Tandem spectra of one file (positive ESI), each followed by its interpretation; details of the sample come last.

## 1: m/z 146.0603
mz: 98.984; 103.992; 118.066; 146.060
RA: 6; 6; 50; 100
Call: Composition C9H8NO+; not identified further. Estimated probability 1.00. It comes off at 1.4 min.
Fragment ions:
- 118.066 C8H8N+ (CO lost)
- 146.060 precursor

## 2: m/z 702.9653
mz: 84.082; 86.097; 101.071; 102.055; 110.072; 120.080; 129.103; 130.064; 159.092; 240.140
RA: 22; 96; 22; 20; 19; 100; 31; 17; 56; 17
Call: Ion C19H22BrFKN2O18+; neutral C19H22BrFN2O18, RDBE 9; structure open. It comes off at 3.5 min.
Fragment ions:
- 84.082 C5H10N+
- 86.097 C5H12N+
- 101.071 C4H9N2O+
- 102.055 C4H8NO2+
- 129.103 C6H13N2O+
- 130.064 C9H8N+

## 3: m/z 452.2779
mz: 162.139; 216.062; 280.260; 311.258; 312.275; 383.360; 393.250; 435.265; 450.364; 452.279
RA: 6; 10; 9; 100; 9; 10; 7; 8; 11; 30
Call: Level 3: LPE 16:1 | C21H42NO7P | [M+H]+. The chain is known only by its carbons and double bonds. It comes off at 4.1 min.
Fragment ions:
- 216.062 C5H15NO6P+
- 311.258 C19H35O3+ (C2H8NO4P lost)
- 452.279 precursor

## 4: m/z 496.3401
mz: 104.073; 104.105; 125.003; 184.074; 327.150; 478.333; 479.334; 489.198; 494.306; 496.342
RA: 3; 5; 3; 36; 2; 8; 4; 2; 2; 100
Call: Composition C24H51NO7P+; not identified further. Class: Glycerophospholipids. Estimated probability 0.99. It comes off at 4.3 min.
Fragment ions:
- 104.105 C5H14NO+
- 478.333 C24H49NO6P+ (H2O lost)
- 496.342 precursor

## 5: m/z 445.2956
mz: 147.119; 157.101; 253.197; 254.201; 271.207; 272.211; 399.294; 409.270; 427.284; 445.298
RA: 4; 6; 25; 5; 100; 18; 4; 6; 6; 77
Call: Composition C27H41O5+; not identified further. Class: Steroids and steroid derivatives. Estimated probability 0.99. It comes off at 4.5 min.
Fragment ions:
- 147.119 C11H15+
- 157.101 C12H13+
- 253.197 C19H25+ (C8H16O5 lost)
- 271.207 C19H27O+ (C8H14O4 lost)
- 409.270 C27H37O3+ (2 H2O lost)
- 427.284 C27H39O4+ (H2O lost)
- 445.298 precursor

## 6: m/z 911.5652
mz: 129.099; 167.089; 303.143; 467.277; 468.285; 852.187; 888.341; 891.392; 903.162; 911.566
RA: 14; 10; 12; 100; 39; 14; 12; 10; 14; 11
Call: C54H80NaO10+; most likely C27H40O5 as [2M+Na]+. No structure assigned. This ion alone may not settle the call. Estimated probability 0.91. It comes off at 4.5 min.

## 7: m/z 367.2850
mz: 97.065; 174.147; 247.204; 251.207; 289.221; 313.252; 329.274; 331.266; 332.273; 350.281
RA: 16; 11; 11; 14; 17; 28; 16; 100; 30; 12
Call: Composition C22H39O4+; not identified further. Estimated probability 0.92. It comes off at 4.9 min.
Structure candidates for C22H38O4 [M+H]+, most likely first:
- CC(O)C1(O)CCC2C3CCC4(C)CC(O)CCC4(C)C3C(O)CC21C (20%)
- something else (80%)
Fragment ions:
- 97.065 C6H9O+
- 247.204 C17H27O+ (C5H12O3 lost)
- 313.252 C22H33O+ (3 H2O lost)
- 331.266 C22H35O2+ (2 H2O lost)

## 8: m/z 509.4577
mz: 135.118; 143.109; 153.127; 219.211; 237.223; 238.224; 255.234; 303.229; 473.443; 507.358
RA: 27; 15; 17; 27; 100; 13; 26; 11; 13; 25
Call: Composition C32H61O4+; not identified further. Class: Fatty Acyls. Estimated probability 0.91. It comes off at 5.1 min.
Fragment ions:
- 135.118 C10H15+
- 153.127 C10H17O+
- 219.211 C16H27+
- 237.223 C16H29O+
- 255.234 C16H31O2+

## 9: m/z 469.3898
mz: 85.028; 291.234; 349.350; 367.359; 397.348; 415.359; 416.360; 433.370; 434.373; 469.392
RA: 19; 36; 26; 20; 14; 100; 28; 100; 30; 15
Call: Ion formula probably C28H53O5+. Estimated probability 0.74. It comes off at 5.4 min.
Fragment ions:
- 85.028 C4H5O2+
- 349.350 C24H45O+ (C4H8O4 lost)
- 367.359 C24H47O2+ (C4H6O3 lost)
- 397.348 C28H45O+ (H8O4 lost)
- 415.359 C28H47O2+ (3 H2O lost)
- 433.370 C28H49O3+ (2 H2O lost)
- 469.392 precursor

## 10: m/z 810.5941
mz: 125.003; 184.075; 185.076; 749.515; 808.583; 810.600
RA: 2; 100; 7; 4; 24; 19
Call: C46H85NO8P+; most likely C46H84NO8P as [M+H]+. No structure assigned. Class: Glycerophospholipids. Estimated probability 0.94. It comes off at 5.9 min.

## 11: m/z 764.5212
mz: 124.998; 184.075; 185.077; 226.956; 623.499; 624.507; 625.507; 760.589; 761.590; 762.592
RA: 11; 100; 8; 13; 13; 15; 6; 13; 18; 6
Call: Composition C43H75NO8P+; not identified further. Class: Glycerophospholipids. Estimated probability 0.99. It comes off at 7.5 min.
Fragment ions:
- 124.998 C2H6O4P+
- 624.507 C37H71NO4P+ (C6H4O4 lost)

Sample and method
Organism or sample type: Homo sapiens
MS platform: maXis
Study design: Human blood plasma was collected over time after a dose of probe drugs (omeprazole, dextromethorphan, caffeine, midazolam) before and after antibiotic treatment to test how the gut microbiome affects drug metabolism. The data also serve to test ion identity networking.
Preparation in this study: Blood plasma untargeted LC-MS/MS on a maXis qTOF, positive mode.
Time: 120 min after dosing
Clinical group: after antibiotics
Method: LC-MS/MS positive mode maXis
Treatment: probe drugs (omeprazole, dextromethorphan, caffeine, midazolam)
Material: blood plasma
Data set: INN - Drug Metabolism Blood
Accession: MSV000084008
